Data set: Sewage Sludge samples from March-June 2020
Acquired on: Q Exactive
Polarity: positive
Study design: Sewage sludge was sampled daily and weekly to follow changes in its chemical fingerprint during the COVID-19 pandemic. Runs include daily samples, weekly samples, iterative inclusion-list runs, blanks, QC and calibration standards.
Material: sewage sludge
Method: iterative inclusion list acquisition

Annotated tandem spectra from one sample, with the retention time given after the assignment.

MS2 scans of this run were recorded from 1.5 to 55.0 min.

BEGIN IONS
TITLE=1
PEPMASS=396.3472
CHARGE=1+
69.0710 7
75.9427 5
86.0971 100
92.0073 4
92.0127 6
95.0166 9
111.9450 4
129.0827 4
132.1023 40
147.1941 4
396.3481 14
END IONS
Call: Likely formula C24H45NO3 ([M+H]+, ion C24H46NO3+). Class: Carboxylic acids and derivatives. RT = 44.5 min.
Peak formulas, by exact mass: 69.0710 C5H9+ | 86.0971 C5H12N+ | 132.1023 C6H14NO2+ | 396.3481 precursor

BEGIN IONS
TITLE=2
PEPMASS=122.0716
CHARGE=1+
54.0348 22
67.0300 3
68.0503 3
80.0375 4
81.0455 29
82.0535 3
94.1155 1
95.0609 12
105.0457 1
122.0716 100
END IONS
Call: Ion formula C6H8N3+; adduct and structure open. RT = 54.8 min.
Peak formulas, by exact mass: 54.0348 C3H4N+ (loss of C3H4N2) | 67.0300 C3H3N2+ (loss of C3H5N) | 68.0503 C4H6N+ (loss of C2H2N2) | 80.0375 C4H4N2+• | 81.0455 C4H5N2+ (loss of C2H3N) | 95.0609 C5H7N2+ (loss of HCN) | 122.0716 precursor

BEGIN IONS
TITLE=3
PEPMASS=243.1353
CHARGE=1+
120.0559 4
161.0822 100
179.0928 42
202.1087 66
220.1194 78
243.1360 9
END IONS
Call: Ion formula C12H15N6+; adduct and structure open. This ion alone may not settle the call. RT = 54.9 min.
Peak formulas, by exact mass: 120.0559 C6H6N3+ | 161.0822 C8H9N4+ (loss of C4H6N2) | 202.1087 C10H12N5+ (loss of C2H3N) | 243.1360 precursor

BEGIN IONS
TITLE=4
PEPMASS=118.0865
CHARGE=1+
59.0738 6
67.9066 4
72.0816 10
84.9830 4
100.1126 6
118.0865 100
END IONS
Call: Ion formula C5H12NO2+; adduct and structure open. Class: Carboxylic acids and derivatives. RT = 48.7 min.
Peak formulas, by exact mass: 72.0816 C4H10N+ (loss of CH2O2) | 118.0865 precursor

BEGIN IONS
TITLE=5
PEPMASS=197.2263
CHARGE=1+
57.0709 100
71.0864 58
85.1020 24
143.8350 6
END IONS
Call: Ion formula C14H29+; adduct and structure open. RT = 43.5 min.
Peak formulas, by exact mass: 57.0709 C4H9+ | 71.0864 C5H11+ | 85.1020 C6H13+
Possible structures for C14H30O [M+H-H2O]+ (probability): tetradecan-1-ol, CCCCCCCCCCCCCCO (25%) | none of these (75%)
